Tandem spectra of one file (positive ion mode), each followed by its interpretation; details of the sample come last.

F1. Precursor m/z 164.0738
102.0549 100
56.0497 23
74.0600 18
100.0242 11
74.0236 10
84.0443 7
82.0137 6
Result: [M]+ of S-methylmethionine (C6H14NO2S); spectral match. C[S+](C)CCC(N)C(=O)O. Elutes at 0.9 min.
Peak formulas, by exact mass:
- 56.0497: C3H6N+
- 74.0236: C2H4NO2+ loss of C4H10S
- 74.0600: C3H8NO+ loss of C3H6OS
- 84.0443: C4H6NO+ loss of C2H8OS
- 102.0549: C4H8NO2+ loss of C2H6S

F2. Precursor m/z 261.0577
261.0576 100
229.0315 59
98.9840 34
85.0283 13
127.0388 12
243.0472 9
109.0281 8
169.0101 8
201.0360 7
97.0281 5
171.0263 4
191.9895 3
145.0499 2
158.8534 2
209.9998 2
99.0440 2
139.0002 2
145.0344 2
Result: C8H14NaO8+; most likely C8H14O8 as [M+Na]+. No structure assigned. (p = 0.92). Elutes at 1.0 min.
Peak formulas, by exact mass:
- 85.0283: C4H5O2+
- 97.0281: C5H5O2+
- 109.0281: C6H5O2+
- 127.0388: C6H7O3+
- 169.0101: C5H6NaO5+ loss of C3H8O3
- 171.0263: C5H8NaO5+ loss of C3H6O3
- 201.0360: C6H10NaO6+ loss of C2H4O2
- 229.0315: C7H10NaO7+ loss of CH4O
- 243.0472: C8H12NaO7+ loss of H2O
- 261.0576: C8H14NaO8+ precursor

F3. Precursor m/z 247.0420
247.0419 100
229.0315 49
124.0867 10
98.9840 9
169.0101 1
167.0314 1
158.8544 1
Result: C7H12NaO8+; most likely C7H12O8 as [M+Na]+. No structure assigned. (p = 0.97). Elutes at 1.1 min.
Ranked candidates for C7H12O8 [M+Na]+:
- 2,3,4,5,6-pentahydroxy-7-oxoheptanoic acid, O=CC(O)C(O)C(O)C(O)C(O)C(=O)O: 8%
- 2,3-dihydroxy-3-(3,4,5-trihydroxyoxolan-2-yl)propanoic acid, O=C(O)C(O)C(O)C1OC(O)C(O)C1O: 7%
- 2,3,4,5-tetrahydroxyheptanedioic acid, O=C(O)CC(O)C(O)C(O)C(O)C(=O)O: 4%
- not listed: 81%
Peak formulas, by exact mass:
- 229.0315: C7H10NaO7+ loss of H2O
- 247.0419: C7H12NaO8+ precursor

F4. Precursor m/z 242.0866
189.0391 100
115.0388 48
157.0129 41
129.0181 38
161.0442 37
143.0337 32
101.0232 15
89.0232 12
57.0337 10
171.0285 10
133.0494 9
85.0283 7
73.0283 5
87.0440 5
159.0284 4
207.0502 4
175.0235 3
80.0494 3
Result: C7H16NO8+; most likely C7H12O8 as [M+NH4]+. No structure assigned. (p = 1.00). Elutes at 1.1 min.
Ranked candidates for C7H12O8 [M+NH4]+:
- 2,3,5-trihydroxy-4-methoxyhexanedioic acid, COC(C(O)C(=O)O)C(O)C(O)C(=O)O: 7%
- 3,4,5,6-tetrahydroxy-4-methoxyoxane-2-carboxylic acid, COC1(O)C(O)C(O)OC(C(=O)O)C1O: 4%
- 3,4,5,6-tetrahydroxy-3-methoxyoxane-2-carboxylic acid, COC1(O)C(C(=O)O)OC(O)C(O)C1O: 4%
- 2,3,4-trihydroxy-5-methoxyhexanedioic acid, COC(C(=O)O)C(O)C(O)C(O)C(=O)O (in silico): 3%
- not listed: 82%
Peak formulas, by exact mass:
- 57.0337: C3H5O+
- 73.0283: C3H5O2+
- 85.0283: C4H5O2+
- 87.0440: C4H7O2+
- 89.0232: C3H5O3+
- 101.0232: C4H5O3+
- 115.0388: C5H7O3+
- 129.0181: C5H5O4+
- 133.0494: C5H9O4+
- 143.0337: C6H7O4+ loss of CH9NO4
- 157.0129: C6H5O5+ loss of CH11NO3
- 161.0442: C6H9O5+ loss of CH7NO3
- 171.0285: C7H7O5+ loss of H9NO3
- 189.0391: C7H9O6+ loss of 2 H2O + NH3

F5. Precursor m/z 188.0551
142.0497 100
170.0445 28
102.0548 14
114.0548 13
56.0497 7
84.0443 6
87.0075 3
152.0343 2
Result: Ion formula C7H10NO5+; adduct and structure open. (p = 1.00). Elutes at 1.4 min.
Ranked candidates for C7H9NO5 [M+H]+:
- Macpca, O=C(O)CC(=O)NC1(C(=O)O)CC1: 25%
- not listed: 75%
Peak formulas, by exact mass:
- 56.0497: C3H6N+
- 84.0443: C4H6NO+
- 102.0548: C4H8NO2+ loss of C3H2O3
- 114.0548: C5H8NO2+ loss of C2H2O3
- 142.0497: C6H8NO3+ loss of CH2O2
- 170.0445: C7H8NO4+ loss of H2O

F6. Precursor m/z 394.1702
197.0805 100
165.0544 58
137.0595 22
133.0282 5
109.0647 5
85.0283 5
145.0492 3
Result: C16H28NO10+; most likely C16H24O10 as [M+NH4]+. No structure assigned. (p = 0.98). Elutes at 1.5 min.
Ranked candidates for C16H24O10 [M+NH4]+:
- Guaiacylglycerol 2-glucoside, COc1cc(C(O)C(CO)OC2OC(CO)C(O)C(O)C2O)ccc1O: 6%
- COc1cc(C(O)C(O)CO)ccc1OC1OC(CO)C(O)C(O)C1O: 6%
- not listed: 88%
Peak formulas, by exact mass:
- 85.0283: C4H5O2+
- 109.0647: C7H9O+
- 133.0282: C8H5O2+
- 137.0595: C8H9O2+
- 165.0544: C9H9O3+
- 197.0805: C10H13O4+

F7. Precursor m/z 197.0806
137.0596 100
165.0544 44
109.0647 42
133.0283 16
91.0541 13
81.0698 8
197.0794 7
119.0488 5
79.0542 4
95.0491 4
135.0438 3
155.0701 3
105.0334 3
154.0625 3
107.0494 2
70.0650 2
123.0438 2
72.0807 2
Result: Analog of 2,6-Dimethoxy-4-methylphenol (COc1cc(C)cc(OC)c1O); mass difference +27.9949, +CO. (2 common, 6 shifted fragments) That gives C10H12O4 ([M+H]+). Treat the relationship as a lead only. Possibly an in-source product of F6. Elutes at 1.6 min.
Peak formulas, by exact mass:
- 79.0542: C6H7+
- 81.0698: C6H9+
- 91.0541: C7H7+
- 95.0491: C6H7O+
- 107.0494: C7H7O+ loss of C3H6O3
- 109.0647: C7H9O+ loss of C3H4O3
- 119.0488: C8H7O+ loss of C2H6O3
- 123.0438: C7H7O2+ loss of C3H6O2
- 135.0438: C8H7O2+ loss of C2H6O2
- 137.0596: C8H9O2+ loss of C2H4O2
- 165.0544: C9H9O3+ loss of CH4O
- 197.0794: C10H13O4+ precursor

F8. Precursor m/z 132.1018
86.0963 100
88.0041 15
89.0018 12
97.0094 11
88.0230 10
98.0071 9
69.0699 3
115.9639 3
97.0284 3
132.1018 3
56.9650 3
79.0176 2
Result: C6H14NO2+; most likely C6H13NO2 as [M+H]+. No structure assigned. (p = 0.99). Elutes at 1.6 min.
Ranked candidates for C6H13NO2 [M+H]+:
- Leucine, CC(C)CC(N)C(=O)O: 7%
- Isoleucine, CCC(C)C(N)C(=O)O: 6%
- Norleucine, CCCCC(N)C(=O)O: 4%
- not listed: 83%
Peak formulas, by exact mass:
- 86.0963: C5H12N+ loss of CH2O2
- 132.1018: C6H14NO2+ precursor

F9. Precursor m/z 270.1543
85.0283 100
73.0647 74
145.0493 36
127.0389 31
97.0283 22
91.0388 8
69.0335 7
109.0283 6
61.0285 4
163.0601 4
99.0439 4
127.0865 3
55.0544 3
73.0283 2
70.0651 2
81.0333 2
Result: C10H24NO7+; most likely C10H20O7 as [M+NH4]+. No structure assigned. (p = 0.99). Elutes at 1.6 min.
Ranked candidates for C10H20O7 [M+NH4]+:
- 2,3-Butanediol glucoside, CC(O)C(C)OC1OC(CO)C(O)C(O)C1O: 8%
- 2-(3-hydroxybutoxy)-6-(hydroxymethyl)oxane-3,4,5-triol, CC(O)CCOC1OC(CO)C(O)C(O)C1O: 5%
- not listed: 87%
Peak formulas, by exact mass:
- 61.0285: C2H5O2+
- 69.0335: C4H5O+
- 73.0647: C4H9O+
- 85.0283: C4H5O2+
- 91.0388: C3H7O3+
- 97.0283: C5H5O2+
- 99.0439: C5H7O2+
- 109.0283: C6H5O2+
- 127.0389: C6H7O3+
- 145.0493: C6H9O4+

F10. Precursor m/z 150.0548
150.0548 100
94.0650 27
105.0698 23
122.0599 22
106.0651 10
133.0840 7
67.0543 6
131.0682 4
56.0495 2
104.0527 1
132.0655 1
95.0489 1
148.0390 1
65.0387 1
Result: Ion formula C8H8NO2+; adduct and structure open. (p = 1.00). Elutes at 1.7 min.
Ranked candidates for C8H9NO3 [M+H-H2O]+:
- Pyridoxal, Cc1ncc(CO)c(C=O)c1O: 46%
- not listed: 54%
Peak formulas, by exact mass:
- 67.0543: C5H7+ loss of C3HNO2
- 94.0650: C6H8N+ loss of C2O2
- 106.0651: C7H8N+ loss of CO2
- 122.0599: C7H8NO+ loss of CO
- 150.0548: C8H8NO2+ precursor

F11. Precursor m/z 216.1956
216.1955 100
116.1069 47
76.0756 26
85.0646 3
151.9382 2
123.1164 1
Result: C12H26NO2+; most likely C12H25NO2 as [M+H]+. No structure assigned. (p = 0.99). Elutes at 2.0 min.
Ranked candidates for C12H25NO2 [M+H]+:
- 1-(2-hydroxypropyl)-2,2,6,6-tetramethylpiperidin-4-ol, CC(O)CN1C(C)(C)CC(O)CC1(C)C: 30%
- 1-(3-hydroxypropyl)-2,2,6,6-tetramethylpiperidin-4-ol, CC1(C)CC(O)CC(C)(C)N1CCCO (in silico): 8%
- 1-(2-methoxyethyl)-2,2,6,6-tetramethylpiperidin-4-ol, COCCN1C(C)(C)CC(O)CC1(C)C: 4%
- not listed: 58%
Peak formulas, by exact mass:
- 76.0756: C3H10NO+
- 85.0646: C5H9O+
- 116.1069: C6H14NO+
- 216.1955: C12H26NO2+ precursor

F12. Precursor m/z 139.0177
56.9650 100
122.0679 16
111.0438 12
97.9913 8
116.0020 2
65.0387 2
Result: No annotation. Elutes at 2.3 min.

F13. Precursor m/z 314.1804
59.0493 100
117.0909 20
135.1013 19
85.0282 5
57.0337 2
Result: C12H28NO8+; most likely C12H24O8 as [M+NH4]+. No structure assigned. Class: Organooxygen compounds. (p = 0.99). Elutes at 2.7 min.
Peak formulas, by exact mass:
- 59.0493: C3H7O+
- 85.0282: C4H5O2+
- 117.0909: C6H13O2+
- 135.1013: C6H15O3+

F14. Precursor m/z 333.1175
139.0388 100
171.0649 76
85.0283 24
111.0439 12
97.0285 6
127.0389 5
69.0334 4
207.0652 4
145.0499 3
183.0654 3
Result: C14H21O9+; most likely C14H20O9 as [M+H]+. No structure assigned. (p = 0.99). Elutes at 2.7 min.
Ranked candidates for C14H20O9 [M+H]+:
- Koaburaside, COc1cc(OC2OC(CO)C(O)C(O)C2O)cc(OC)c1O: 7%
- Leonuriside A, COc1cc(O)cc(OC)c1OC1OC(CO)C(O)C(O)C1O: 3%
- not listed: 90%
Peak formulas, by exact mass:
- 69.0334: C4H5O+
- 85.0283: C4H5O2+
- 97.0285: C5H5O2+
- 111.0439: C6H7O2+
- 127.0389: C6H7O3+
- 139.0388: C7H7O3+
- 171.0649: C8H11O4+

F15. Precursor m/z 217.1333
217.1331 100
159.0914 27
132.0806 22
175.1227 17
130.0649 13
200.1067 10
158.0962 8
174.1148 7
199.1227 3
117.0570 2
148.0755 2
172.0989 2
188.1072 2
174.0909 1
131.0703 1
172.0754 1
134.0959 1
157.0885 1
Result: C13H17N2O+; most likely C13H16N2O as [M+H]+. No structure assigned. (p = 0.80). Elutes at 2.7 min.
Peak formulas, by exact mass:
- 130.0649: C9H8N+ loss of C4H9NO
- 132.0806: C9H10N+ loss of C4H7NO
- 148.0755: C9H10NO+ loss of C4H7N
- 158.0962: C11H12N+ loss of C2H5NO
- 159.0914: C10H11N2+ loss of C3H6O
- 172.0754: C11H10NO+ loss of C2H7N
- 174.0909: C11H12NO+ loss of C2H5N
- 174.1148: C11H14N2+•
- 175.1227: C11H15N2+ loss of C2H2O
- 188.1072: C12H14NO+ loss of CH3N
- 199.1227: C13H15N2+ loss of H2O
- 200.1067: C13H14NO+ loss of NH3
- 217.1331: C13H17N2O+ precursor

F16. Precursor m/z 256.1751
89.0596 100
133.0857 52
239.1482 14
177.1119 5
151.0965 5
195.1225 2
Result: C10H22O6, seen as [M+NH4]+; assigned to pentaethylene glycol, OCCOCCOCCOCCOCCO. (p = 0.91). Elutes at 3.1 min.
Ranked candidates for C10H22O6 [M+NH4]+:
- pentaethylene glycol, OCCOCCOCCOCCOCCO: 91%
- not listed: 9%
Peak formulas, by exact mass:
- 89.0596: C4H9O2+
- 133.0857: C6H13O3+
- 151.0965: C6H15O4+
- 177.1119: C8H17O4+ loss of C2H9NO2
- 239.1482: C10H23O6+ loss of NH3

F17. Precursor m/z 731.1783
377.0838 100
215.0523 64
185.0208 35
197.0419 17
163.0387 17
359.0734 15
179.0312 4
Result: Ion formula C32H36NaO18+; adduct and structure open. (p = 0.98). Elutes at 3.2 min.
Peak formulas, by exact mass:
- 163.0387: C9H7O3+
- 179.0312: C7H8NaO4+
- 185.0208: C9H6NaO3+
- 197.0419: C7H10NaO5+
- 215.0523: C7H12NaO6+
- 359.0734: C16H16NaO8+
- 377.0838: C16H18NaO9+

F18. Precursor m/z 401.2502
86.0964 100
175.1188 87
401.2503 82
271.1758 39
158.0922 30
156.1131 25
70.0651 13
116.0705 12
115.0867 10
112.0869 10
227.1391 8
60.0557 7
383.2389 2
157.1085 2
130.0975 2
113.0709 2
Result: Ion formula probably C17H33N6O5+. (p = 0.57). Elutes at 3.2 min.
Peak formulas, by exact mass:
- 70.0651: C4H8N+
- 86.0964: C5H12N+
- 112.0869: C5H10N3+
- 115.0867: C5H11N2O+
- 116.0705: C5H10NO2+
- 156.1131: C7H14N3O+
- 158.0922: C6H12N3O2+
- 175.1188: C6H15N4O2+
- 227.1391: C11H19N2O3+
- 271.1758: C12H23N4O3+
- 401.2503: C17H33N6O5+ precursor

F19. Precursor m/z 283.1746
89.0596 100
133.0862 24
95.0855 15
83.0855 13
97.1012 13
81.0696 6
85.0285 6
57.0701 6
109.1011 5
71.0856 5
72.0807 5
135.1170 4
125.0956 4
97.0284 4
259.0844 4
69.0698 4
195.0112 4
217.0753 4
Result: C12H27O7+; most likely C12H26O7 as [M+H]+. No structure assigned. (p = 1.00). Elutes at 3.4 min.
Ranked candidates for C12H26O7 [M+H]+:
- Hexaethylene glycol, OCCOCCOCCOCCOCCOCCO: 30%
- not listed: 70%
Peak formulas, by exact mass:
- 57.0701: C4H9+
- 69.0698: C5H9+
- 71.0856: C5H11+
- 81.0696: C6H9+
- 83.0855: C6H11+
- 85.0285: C4H5O2+
- 89.0596: C4H9O2+
- 95.0855: C7H11+
- 97.0284: C5H5O2+
- 97.1012: C7H13+
- 109.1011: C8H13+
- 125.0956: C8H13O+
- 133.0862: C6H13O3+
- 135.1170: C10H15+

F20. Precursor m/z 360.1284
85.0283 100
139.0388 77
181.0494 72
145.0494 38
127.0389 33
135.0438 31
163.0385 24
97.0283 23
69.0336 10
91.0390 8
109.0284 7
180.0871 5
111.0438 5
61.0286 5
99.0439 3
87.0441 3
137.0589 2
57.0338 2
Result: C15H22NO9+; most likely C15H18O9 as [M+NH4]+. No structure assigned. (p = 0.96). Elutes at 3.5 min.
Peak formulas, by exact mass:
- 61.0286: C2H5O2+
- 69.0336: C4H5O+
- 85.0283: C4H5O2+
- 91.0390: C3H7O3+
- 97.0283: C5H5O2+
- 109.0284: C6H5O2+
- 111.0438: C6H7O2+
- 127.0389: C6H7O3+
- 135.0438: C8H7O2+
- 139.0388: C7H7O3+
- 145.0494: C6H9O4+
- 163.0385: C9H7O3+
- 180.0871: C6H14NO5+
- 181.0494: C9H9O4+

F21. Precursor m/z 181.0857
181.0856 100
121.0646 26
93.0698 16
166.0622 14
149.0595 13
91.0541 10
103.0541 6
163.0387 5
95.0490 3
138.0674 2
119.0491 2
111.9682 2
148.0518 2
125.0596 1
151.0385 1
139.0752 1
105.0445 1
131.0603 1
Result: Level 3: related to the [M+H-H2O]+ ion of IsoFerulic acid, COc1ccc(C=CC(=O)O)cc1O, with +H4 (+4.0313 Da). (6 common, 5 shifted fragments) Ion formula C10H13O3+. The scaffold is a hypothesis. Elutes at 3.5 min.
Peak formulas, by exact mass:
- 91.0541: C7H7+ loss of C3H6O3
- 93.0698: C7H9+ loss of C3H4O3
- 103.0541: C8H7+ loss of C2H6O3
- 119.0491: C8H7O+ loss of C2H6O2
- 121.0646: C8H9O+ loss of C2H4O2
- 139.0752: C8H11O2+ loss of C2H2O
- 149.0595: C9H9O2+ loss of CH4O
- 166.0622: C9H10O3+•
- 181.0856: C10H13O3+ precursor

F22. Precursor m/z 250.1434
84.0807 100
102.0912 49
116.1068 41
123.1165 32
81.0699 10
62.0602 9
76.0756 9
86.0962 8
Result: Ion formula C14H20NO3+; adduct and structure open. (p = 0.99). Elutes at 3.6 min.
Peak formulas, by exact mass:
- 62.0602: C2H8NO+
- 76.0756: C3H10NO+
- 81.0699: C6H9+
- 84.0807: C5H10N+
- 86.0962: C5H12N+
- 102.0912: C5H12NO+
- 116.1068: C6H14NO+
- 123.1165: C9H15+

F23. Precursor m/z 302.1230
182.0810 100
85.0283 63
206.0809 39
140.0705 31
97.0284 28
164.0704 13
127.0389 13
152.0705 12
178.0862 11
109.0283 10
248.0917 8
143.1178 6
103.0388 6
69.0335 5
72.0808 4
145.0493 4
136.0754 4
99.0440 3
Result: Ion formula C13H20NO7+; adduct and structure open. (p = 0.99). Elutes at 3.9 min.
Peak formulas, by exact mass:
- 69.0335: C4H5O+
- 72.0808: C4H10N+
- 85.0283: C4H5O2+
- 97.0284: C5H5O2+
- 103.0388: C4H7O3+
- 109.0283: C6H5O2+
- 127.0389: C6H7O3+
- 140.0705: C7H10NO2+
- 152.0705: C8H10NO2+
- 164.0704: C9H10NO2+
- 178.0862: C10H12NO2+
- 182.0810: C9H12NO3+
- 206.0809: C11H12NO3+ loss of C2H8O4
- 248.0917: C13H14NO4+ loss of 3 H2O

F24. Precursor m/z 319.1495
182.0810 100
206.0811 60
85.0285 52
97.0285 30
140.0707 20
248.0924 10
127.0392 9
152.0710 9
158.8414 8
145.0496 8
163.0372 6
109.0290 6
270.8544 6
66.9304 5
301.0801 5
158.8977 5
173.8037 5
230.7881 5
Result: C13H23N2O7+; most likely C13H19NO7 as [M+NH4]+. No structure assigned. (p = 0.90). Elutes at 3.9 min.
Ranked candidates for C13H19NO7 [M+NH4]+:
- CCC1=C(C)C(=O)N(C2OC(CO)C(O)C(O)C2O)C1=O: 41%
- not listed: 59%
Peak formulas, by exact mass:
- 85.0285: C4H5O2+
- 97.0285: C5H5O2+
- 109.0290: C6H5O2+
- 127.0392: C6H7O3+
- 140.0707: C7H10NO2+
- 145.0496: C6H9O4+
- 152.0710: C8H10NO2+
- 182.0810: C9H12NO3+
- 206.0811: C11H12NO3+

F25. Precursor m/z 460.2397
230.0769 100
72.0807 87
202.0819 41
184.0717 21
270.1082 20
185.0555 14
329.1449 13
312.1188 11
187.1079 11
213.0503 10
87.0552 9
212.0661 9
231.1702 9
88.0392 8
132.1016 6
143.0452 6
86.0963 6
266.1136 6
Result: C19H34N5O8+; most likely C19H33N5O8 as [M+H]+. No structure assigned. (p = 1.00). Elutes at 3.9 min.
Ranked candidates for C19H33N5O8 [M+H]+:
- CC(C)CC(NC(=O)C(NC(=O)C(CC(=O)O)NC(=O)C(N)CC(N)=O)C(C)C)C(=O)O (in silico): 9%
- CCC(C)C(NC(=O)C(NC(=O)C(CC(=O)O)NC(=O)C(N)CC(N)=O)C(C)C)C(=O)O (in silico): 3%
- not listed: 88%
Peak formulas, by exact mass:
- 72.0807: C4H10N+
- 86.0963: C5H12N+
- 87.0552: C3H7N2O+
- 88.0392: C3H6NO2+
- 132.1016: C6H14NO2+
- 143.0452: C5H7N2O3+
- 184.0717: C7H10N3O3+
- 185.0555: C7H9N2O4+
- 187.1079: C8H15N2O3+
- 202.0819: C7H12N3O4+
- 212.0661: C8H10N3O4+
- 213.0503: C8H9N2O5+
- 230.0769: C8H12N3O5+
- 231.1702: C11H23N2O3+
- 266.1136: C12H16N3O4+
- 270.1082: C11H16N3O5+
- 312.1188: C13H18N3O6+
- 329.1449: C13H21N4O6+

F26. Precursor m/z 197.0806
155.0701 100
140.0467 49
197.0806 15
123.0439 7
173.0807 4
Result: Ion formula C10H13O4+; adduct and structure open. (p = 1.00). Elutes at 4.0 min.
Peak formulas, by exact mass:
- 123.0439: C7H7O2+ loss of C3H6O2
- 140.0467: C7H8O3+•
- 155.0701: C8H11O3+ loss of C2H2O
- 197.0806: C10H13O4+ precursor

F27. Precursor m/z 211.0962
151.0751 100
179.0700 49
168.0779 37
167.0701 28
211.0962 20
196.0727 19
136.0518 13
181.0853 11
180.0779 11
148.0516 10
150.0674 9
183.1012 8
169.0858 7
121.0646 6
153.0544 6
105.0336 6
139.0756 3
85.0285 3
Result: Ion formula C11H15O4+; adduct and structure open. (p = 1.00). Elutes at 4.1 min.
Peak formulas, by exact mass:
- 105.0336: C7H5O+
- 121.0646: C8H9O+ loss of C3H6O3
- 136.0518: C8H8O2+•
- 151.0751: C9H11O2+ loss of C2H4O2
- 153.0544: C8H9O3+ loss of C3H6O
- 167.0701: C9H11O3+ loss of C2H4O
- 168.0779: C9H12O3+•
- 169.0858: C9H13O3+ loss of C2H2O
- 179.0700: C10H11O3+ loss of CH4O
- 180.0779: C10H12O3+•
- 181.0853: C10H13O3+ loss of CH2O
- 183.1012: C10H15O3+ loss of CO
- 196.0727: C10H12O4+•
- 211.0962: C11H15O4+ precursor

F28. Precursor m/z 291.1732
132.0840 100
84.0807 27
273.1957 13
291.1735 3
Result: C13H27N2O3S+; most likely C13H26N2O3S as [M+H]+. No structure assigned. (p = 0.99). Elutes at 4.1 min.
Peak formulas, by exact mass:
- 84.0807: C5H10N+
- 132.0840: C6H14NS+
- 291.1735: C13H27N2O3S+ precursor

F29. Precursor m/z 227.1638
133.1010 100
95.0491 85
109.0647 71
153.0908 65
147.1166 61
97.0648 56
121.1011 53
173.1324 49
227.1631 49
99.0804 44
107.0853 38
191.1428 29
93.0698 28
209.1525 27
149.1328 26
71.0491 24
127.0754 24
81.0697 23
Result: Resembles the [M+H]+ spectrum of Walleminone (C=C1CC(O)C(O)C(C)C(=O)CC2C1CC2(C)C, m/z 253.1798); the precursor differs by -C2H2. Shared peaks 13, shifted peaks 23. So [M+H]+ of C13H22O3. The scaffold is a hypothesis. Elutes at 4.1 min.
Peak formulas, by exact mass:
- 71.0491: C4H7O+
- 81.0697: C6H9+
- 93.0698: C7H9+
- 95.0491: C6H7O+
- 97.0648: C6H9O+
- 99.0804: C6H11O+
- 107.0853: C8H11+
- 109.0647: C7H9O+
- 121.1011: C9H13+
- 127.0754: C7H11O2+
- 133.1010: C10H13+ loss of C3H10O3
- 147.1166: C11H15+ loss of C2H8O3
- 149.1328: C11H17+ loss of C2H6O3
- 153.0908: C9H13O2+ loss of C4H10O
- 191.1428: C13H19O+ loss of 2 H2O
- 209.1525: C13H21O2+ loss of H2O
- 227.1631: C13H23O3+ precursor

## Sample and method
Organism or sample type: Nicotiana benthamiana
Instrument: Q Exactive
Genotype: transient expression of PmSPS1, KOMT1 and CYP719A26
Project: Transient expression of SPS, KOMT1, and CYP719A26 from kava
